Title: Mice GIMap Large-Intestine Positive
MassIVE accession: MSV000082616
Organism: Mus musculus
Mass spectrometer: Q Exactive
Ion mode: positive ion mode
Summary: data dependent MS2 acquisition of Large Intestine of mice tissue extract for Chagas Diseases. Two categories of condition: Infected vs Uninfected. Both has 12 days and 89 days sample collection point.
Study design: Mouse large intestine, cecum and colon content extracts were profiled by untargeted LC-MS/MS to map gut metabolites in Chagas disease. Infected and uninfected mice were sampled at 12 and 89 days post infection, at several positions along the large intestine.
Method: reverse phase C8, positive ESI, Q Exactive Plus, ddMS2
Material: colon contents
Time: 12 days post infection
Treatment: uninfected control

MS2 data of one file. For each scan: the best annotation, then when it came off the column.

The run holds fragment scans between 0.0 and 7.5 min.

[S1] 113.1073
strong (>30%): 83.060 [C4H7N2+ (loss of C2H6)] 69.034
medium (5-30%): 54.034 [C3H4N+ (loss of C3H9N)] 113.107 [precursor] 70.065 [C4H8N+ (loss of C2H5N)] 70.029 96.081 [C6H10N+ (loss of NH3)] 81.045 96.008 60.045 95.060
weak (<5%): 72.081 [C4H10N+ (loss of C2H3N)] 56.050 [C3H6N+ (loss of C3H7N)] 68.050 [C4H6N+ (loss of C2H7N)]
Assignment: Likely formula C6H12N2 ([M+H]+, ion C6H13N2+). Observed at 5.3 min.

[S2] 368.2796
strong (>30%): 85.028 [C4H5O2+] 368.280 [precursor]
medium (5-30%): 60.081 [C3H10N+] 81.070 [C6H9+] 69.070 [C5H9+] 95.086 [C7H11+] 309.206 [C18H29O4+ (loss of C3H9N)]
weak (<5%): 109.101 [C8H13+] 67.054 123.117 57.034 189.164 144.102 55.055
Assignment: Level 3: CAR 14:2 | C21H37NO4 | [M+H]+. Observed at 2.7 min.

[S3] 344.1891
strong (>30%): 344.190 [precursor] 239.147 [C14H23OS+ (loss of C3H7NO3)] 222.185 [C14H24NO+ (loss of C3H6O3S)] 223.169 [C14H23O2+ (loss of C3H7NO2S)]
medium (5-30%): 81.070 [C6H9+] 95.086 [C7H11+] 67.054 [C5H7+] 79.054 [C6H7+] 57.070 [C4H9+] 69.070 [C5H9+] 71.086 [C5H11+] 240.196 [C14H26NO2+ (loss of C3H4O2S)] 88.039 [C3H6NO2+] 58.995 [C2H3S+]
Assignment: Best ion formula, uncertain: C17H30NO4S+. Observed at 2.7 min.

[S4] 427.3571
strong (>30%): 165.091 [C10H13O2+] 69.070 [C5H9+]
medium (5-30%): 427.361 [precursor] 151.075 [C9H11O2+] 205.123 [C13H17O2+] 83.086 [C6H11+] 81.070 [C6H9+] 95.086 [C7H11+] 55.054 [C4H7+] 149.096 [C10H13O+] 109.101 [C8H13+] 191.107 [C12H15O2+] 137.096 [C9H13O+] 163.112 [C11H15O+]
Assignment: Ion formula C29H47O2+; adduct and structure open. Class: Prenol lipids. Observed at 3.3 min.

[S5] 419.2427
strong (>30%): 197.081 [C10H13O4+]
medium (5-30%): 95.086 [C7H11+] 81.070 [C6H9+] 419.243 [precursor] 93.070 [C7H9+] 401.232 [C24H33O5+ (loss of H2O)] 109.101 [C8H13+] 154.063 231.102 [C14H15O3+ (loss of C10H20O3)] 107.086 [C8H11+] 123.117 [C9H15+] 151.076 [C9H11O2+] 237.112 [C13H17O4+ (loss of C11H18O2)] 67.054 [C5H7+]
Assignment: Ion formula C24H35O6+; adduct and structure open. Class: Prenol lipids. Observed at 3.0 min.

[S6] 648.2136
strong (>30%): 59.049 [C3H7O+]
medium (5-30%): 57.034 [C3H5O+] 117.091 [C6H13O2+] 115.076 [C6H11O2+] 87.044 [C4H7O2+] 175.133 [C9H19O3+]
weak (<5%): 89.060 99.081 108.086 97.065 264.268 81.070 133.086 157.122
Assignment: Formula C27H34O17 ([M+NH4]+), rings plus double bonds: 11. No structure assigned. Observed at 4.2 min.

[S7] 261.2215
strong (>30%): 261.222 [precursor] 121.101 [C9H13+ (loss of C9H16O)] 93.070 [C7H9+ (loss of C11H20O)]
medium (5-30%): 81.070 [C6H9+ (loss of C12H20O)] 67.054 [C5H7+ (loss of C13H22O)] 79.054 [C6H7+ (loss of C12H22O)] 95.086 [C7H11+ (loss of C11H18O)] 243.211 [C18H27+ (loss of H2O)] 135.117 [C10H15+ (loss of C8H14O)] 107.086 [C8H11+ (loss of C10H18O)] 91.054 [C7H7+ (loss of C11H22O)] 105.070 [C8H9+ (loss of C10H20O)] 147.117 [C11H15+ (loss of C7H14O)] 119.086 [C9H11+ (loss of C9H18O)]
Assignment: Ion formula C18H29O+; adduct and structure open. Observed at 2.8 min.

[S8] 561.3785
strong (>30%): 367.336 [C27H43+ (loss of C6H10O7)] 95.086 [C7H11+] 385.347 [C27H45O+ (loss of C6H8O6)] 81.070 [C6H9+] 109.101 [C8H13+]
medium (5-30%): 107.086 [C8H11+] 69.070 [C5H9+] 147.117 [C11H15+] 241.195 [C18H25+] 59.049 [C3H7O+] 133.101 [C10H13+] 93.070 [C7H9+] 121.101 [C9H13+] 105.070 [C8H9+]
Assignment: Ion formula C33H53O7+; adduct and structure open. Observed at 3.0 min.
Chance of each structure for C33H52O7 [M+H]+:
Vitamin D3 glucosiduronate, C=C1CCC(OC2OC(C(=O)O)C(O)C(O)C2O)CC1=CC=C1CCCC2(C)C1CCC2C(C)CCCC(C)C, p=0.39
other, p=0.61

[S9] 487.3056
strong (>30%): 197.081 [C10H13O4+]
medium (5-30%): 95.086 [C7H11+] 81.070 [C6H9+] 133.101 [C10H13+] 154.062 [C8H10O3+•] 109.101 [C8H13+] 93.070 [C7H9+] 107.086 [C8H11+] 237.112 [C13H17O4+] 151.075 [C9H11O2+] 91.054 [C7H7+] 67.054 [C5H7+] 105.070 [C8H9+] 123.117 [C9H15+]
Assignment: Ion formula C29H43O6+; adduct and structure open. Class: Prenol lipids. Observed at 3.2 min.

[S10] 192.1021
strong (>30%): 146.060 [C9H8NO+ (loss of C2H6O)] 150.091 [C9H12NO+ (loss of C2H2O)]
medium (5-30%): 178.086 [C10H12NO2+ (loss of CH2)] 192.102 [precursor] 117.057 174.055
weak (<5%): 115.054 [C9H7+ (loss of C2H7NO2)] 105.070 [C8H9+ (loss of C3H5NO2)] 128.050 132.044 130.065 91.054 131.074 118.065
Assignment: Ion formula C11H14NO2+; adduct and structure open. Observed at 2.7 min.

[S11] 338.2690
strong (>30%): 338.269 [precursor] 81.070 [C6H9+] 67.054 [C5H7+]
medium (5-30%): 95.086 [C7H11+] 296.259 [C18H34NO2+ (loss of C2H2O)] 100.112 [C6H14N+] 60.045 [C2H6NO+] 109.101 [C8H13+] 278.248 [C18H32NO+ (loss of C2H4O2)] 238.180 [C14H24NO2+ (loss of C6H12O)] 93.070 [C7H9+] 55.055 [C4H7+] 69.070 [C5H9+] 107.086 [C8H11+]
Assignment: Ion formula C20H36NO3+; adduct and structure open. Observed at 3.1 min.

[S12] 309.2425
strong (>30%): 277.216 [C18H29O2+ (loss of CH4O)] 67.054 [C5H7+] 81.070 [C6H9+] 93.070 [C7H9+] 79.054 [C6H7+] 95.086 [C7H11+] 71.086 [C5H11+] 107.086 [C8H11+] 55.055 [C4H7+] 109.101 [C8H13+] 69.070 [C5H9+] 91.054 [C7H7+] 105.070 [C8H9+]
medium (5-30%): 144.081
Assignment: Ion formula C19H33O3+; adduct and structure open. Class: Fatty Acyls. Observed at 3.0 min.

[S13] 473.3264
strong (>30%): 165.091 [C10H13O2+] 81.070 [C6H9+]
medium (5-30%): 95.086 [C7H11+] 107.086 [C8H11+] 109.101 [C8H13+] 205.123 [C13H17O2+] 93.070 [C7H9+] 133.101 [C10H13+] 105.070 [C8H9+] 119.086 [C9H11+] 67.054 [C5H7+] 121.101 [C9H13+] 69.070 [C5H9+] 145.101 [C11H13+]
Assignment: Ion formula C29H45O5+; adduct and structure open. Class: Prenol lipids. Observed at 2.8 min.
Chance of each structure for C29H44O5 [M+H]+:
COc1cc(C)c(OC)c(CC=C(C)CC(O)C=C(C)CCCC(C)C(=O)CC2OC2(C)C)c1, p=0.05
COc1cc(C)c(OC)c(CC=C(C)CC(=O)C=C(C)CCCC(C)C(=O)CCC(C)(C)O)c1, p=0.04
COc1cc(C)c(OC)c(CC=C(C)CC(O)C=C(C)CCC=C(C)C2CC(O)C(C)(C)O2)c1, p=0.04
COc1cc(C)c(OC)c(CC=C(C)CC(=O)CC2(C)CCCC2(C)C(=O)CCC(C)(C)O)c1, p=0.03
COc1cc(C)c(OC)c(CC=C(C)CC(=O)C=C(C)CCC=C(C)CCC(O)C(C)(C)O)c1, p=0.03
other, p=0.81

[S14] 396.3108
strong (>30%): 85.028 [C4H5O2+] 396.311 [precursor]
medium (5-30%): 60.081 [C3H10N+] 69.070 [C5H9+] 81.070 [C6H9+] 99.044 [C5H7O2+]
weak (<5%): 95.086 [C7H11+] 55.055 [C4H7+] 67.054 [C5H7+] 144.102 57.034 83.086 109.101 93.070
Assignment: CAR 16:2, C23H41NO4, [M+H]+; acylcarnitine by its class-specific fragments. Observed at 2.8 min.

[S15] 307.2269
strong (>30%): 81.070 [C6H9+] 275.201 [C18H27O2+ (loss of CH4O)] 219.175 [C15H23O+ (loss of C4H8O2)] 67.054 [C5H7+] 307.227 [precursor] 95.086 [C7H11+] 93.070 [C7H9+] 79.054 [C6H7+] 55.055 [C4H7+] 91.054 [C7H7+] 107.086 [C8H11+] 105.070 [C8H9+] 69.070 [C5H9+] 109.101 [C8H13+ (loss of C11H18O3)]
Assignment: Ion formula C19H31O3+; adduct and structure open. Observed at 3.1 min.

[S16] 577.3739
strong (>30%): 383.331 [C27H43O+ (loss of C6H10O7)] 141.018 [C6H5O4+] 97.065 [C6H9O+] 109.065 [C7H9O+] 401.341 [C27H45O2+ (loss of C6H8O6)]
medium (5-30%): 95.013 [C5H3O2+] 257.190 [C18H25O+] 81.070 [C6H9+] 95.086 [C7H11+] 69.070 [C5H9+] 123.081 [C8H11O+] 85.028 [C4H5O2+] 105.070 [C8H9+] 107.086 [C8H11+]
Assignment: Likely formula C33H52O8 ([M+H]+, ion C33H53O8+). Class: Steroids and steroid derivatives. Observed at 2.9 min.

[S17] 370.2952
strong (>30%): 370.294 [precursor] 81.070 [C6H9+] 95.086 [C7H11+]
medium (5-30%): 67.054 [C5H7+] 109.101 [C8H13+] 60.045 [C2H6NO+] 93.070 [C7H9+] 121.101 [C9H13+] 85.028 [C4H5O2+] 107.086 [C8H11+] 69.070 [C5H9+] 328.285 [C19H38NO3+ (loss of C2H2O)] 135.117 [C10H15+] 55.055 [C4H7+]
Assignment: Best ion formula, uncertain: C21H40NO4+. Observed at 3.0 min.

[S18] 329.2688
strong (>30%): 81.070 [C6H9+] 279.232 [C18H31O2+ (loss of CH6O2)] 95.086 [C7H11+] 67.054 [C5H7+] 109.101 [C8H13+] 93.070 [C7H9+]
medium (5-30%): 261.222 [C18H29O+ (loss of CH8O3)] 69.070 [C5H9+] 121.101 [C9H13+] 79.054 [C6H7+] 107.086 [C8H11+] 123.117 [C9H15+] 55.055 [C4H7+] 135.117 [C10H15+ (loss of C9H22O4)]
Assignment: Likely formula C19H36O4 ([M+H]+, ion C19H37O4+). Observed at 3.0 min.

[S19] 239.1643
strong (>30%): 109.101 [C8H13+ (loss of C6H10O3)] 221.154 [C14H21O2+ (loss of H2O)] 69.070 [C5H9+ (loss of C9H14O3)]
medium (5-30%): 153.091 [C9H13O2+ (loss of C5H10O)] 95.086 [C7H11+ (loss of C7H12O3)] 67.054 [C5H7+ (loss of C9H16O3)] 123.117 [C9H15+ (loss of C5H8O3)] 83.013 [C4H3O2+ (loss of C10H20O)] 81.070 [C6H9+ (loss of C8H14O3)] 239.164 [precursor] 165.091 [C10H13O2+ (loss of C4H10O)] 207.065 147.117 [C11H15+ (loss of C3H8O3)] 175.039
Assignment: Ion formula C14H23O3+; adduct and structure open. Observed at 2.9 min.

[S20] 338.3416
strong (>30%): 338.342 [precursor] 69.070 [C5H9+] 83.086 [C6H11+] 57.070 [C4H9+]
medium (5-30%): 97.101 [C7H13+] 95.085 [C7H11+] 81.070 [C6H9+] 101.060 109.101 [C8H13+] 55.055 [C4H7+] 67.054 [C5H7+] 321.316 [C22H41O+ (loss of NH3)] 256.264 [C16H34NO+ (loss of C6H10)] 303.305 [C22H39+ (loss of H2O + NH3)]
Assignment: Lipid FA 22:1 amide (C22H43NO, [M+H]+); chains and positions are not fixed. Observed at 5.5 min.

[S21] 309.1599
strong (>30%): 144.081 [C10H10N+ (loss of C9H11NO2)]
medium (5-30%): 107.049 [C7H7O+] 309.162 [precursor] 81.070 [C6H9+] 161.107 [C10H13N2+ (loss of C9H8O2)]
weak (<5%): 95.086 [C7H11+] 291.196 93.070 67.054 69.070 117.070 79.054 55.055 291.267
Assignment: Likely formula C19H20N2O2 ([M+H]+, ion C19H21N2O2+). Class: Indoles and derivatives. Observed at 2.6 min.
Chance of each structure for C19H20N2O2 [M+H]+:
3-(4-hydroxyphenyl)-N-[2-(1H-indol-3-yl)ethyl]propanamide, O=C(CCc1ccc(O)cc1)NCCc1c[nH]c2ccccc12 (in silico), p=0.17
other, p=0.83

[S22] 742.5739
strong (>30%): 184.074 86.096 [C5H12N+]
medium (5-30%): 125.000 60.081 [C3H10N+]
weak (<5%): 71.073 98.984 57.070 [C4H9+] 146.982 59.049 71.086 104.107 683.498 57.034 742.571 [precursor]
Assignment: Ion formula C40H82NNaO7P+; adduct and structure open. Class: Glycerophospholipids. This ion alone may not settle the call. Observed at 3.3 min.

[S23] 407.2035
strong (>30%): 84.081 [C5H10N+] 123.081 [C8H11O+] 219.087 [C10H19OS2+ (loss of C8H16N2O3)] 95.086 [C7H11+]
medium (5-30%): 359.200 [C17H31N2O4S+ (loss of CH4S)] 171.084 [C9H15OS+] 129.102 [C6H13N2O+] 407.203 [precursor] 254.157 [C14H24NOS+ (loss of C4H11NO3S)] 302.161 [C15H28NOS2+ (loss of C3H7NO3)] 189.124 [C8H17N2O3+] 81.070 [C6H9+] 130.086 [C6H12NO2+] 67.054 [C5H7+]
Assignment: Likely formula C18H34N2O4S2 ([M+H]+, ion C18H35N2O4S2+). Class: Carboxylic acids and derivatives. Observed at 2.6 min.
Chance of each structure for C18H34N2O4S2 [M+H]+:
CSCCC(CCCCC(=O)NCCCCC(NC(C)=O)C(=O)O)SC (in silico), p=0.12
other, p=0.88

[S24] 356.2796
strong (>30%): 356.280 [precursor]
medium (5-30%): 81.070 [C6H9+] 60.045 [C2H6NO+] 95.086 [C7H11+] 67.054 [C5H7+] 314.269 [C18H36NO3+ (loss of C2H2O)] 109.101 [C8H13+] 296.258 [C18H34NO2+ (loss of C2H4O2)] 93.070 [C7H9+] 69.070 [C5H9+] 55.055 [C4H7+] 158.154 [C9H20NO+ (loss of C11H18O3)]
weak (<5%): 79.054 [C6H7+] 121.101 [C9H13+]
Assignment: Ion formula C20H38NO4+; adduct and structure open. Observed at 2.8 min.

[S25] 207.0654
strong (>30%): 175.039 [C10H7O3+ (loss of CH4O)] 119.049 [C8H7O+ (loss of C3H4O3)] 91.054 [C7H7+ (loss of C4H4O4)] 147.044 [C9H7O2+ (loss of C2H4O2)] 207.065 [precursor]
medium (5-30%): 147.062 179.070 [C10H11O3+ (loss of CO)] 149.023 [C8H5O3+ (loss of C3H6O)] 164.047 132.021 192.042 65.039 [C5H5+ (loss of C6H6O4)] 157.040
weak (<5%): 136.052
Assignment: Ion formula C11H11O4+; adduct and structure open. Class: Cinnamic acids and derivatives. Possibly formed in the source. Observed at 2.6 min.

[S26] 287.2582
strong (>30%): 113.060 [C6H9O2+ (loss of C11H26O)]
medium (5-30%): 69.070 [C5H9+] 69.034 [C4H5O+] 219.211 [C16H27+ (loss of CH8O3)] 81.070 [C6H9+] 95.086 [C7H11+ (loss of C10H24O3)] 55.055 [C4H7+] 83.086 [C6H11+] 237.221 [C16H29O+ (loss of CH6O2)] 57.070 [C4H9+] 121.101 [C9H13+ (loss of C8H22O3)] 93.070 [C7H9+ (loss of C10H26O3)] 135.117 [C10H15+ (loss of C7H20O3)] 97.101 [C7H13+ (loss of C10H22O3)]
Assignment: Likely formula C17H34O3 ([M+H]+, ion C17H35O3+). Class: Fatty Acyls. Observed at 3.2 min.
Chance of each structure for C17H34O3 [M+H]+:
methyl 9-hydroxyhexadecanoate, CCCCCCCC(O)CCCCCCCC(=O)OC, p=0.06
Methyl 16-hydroxyhexadecanoate, COC(=O)CCCCCCCCCCCCCCCO, p=0.05
other, p=0.89
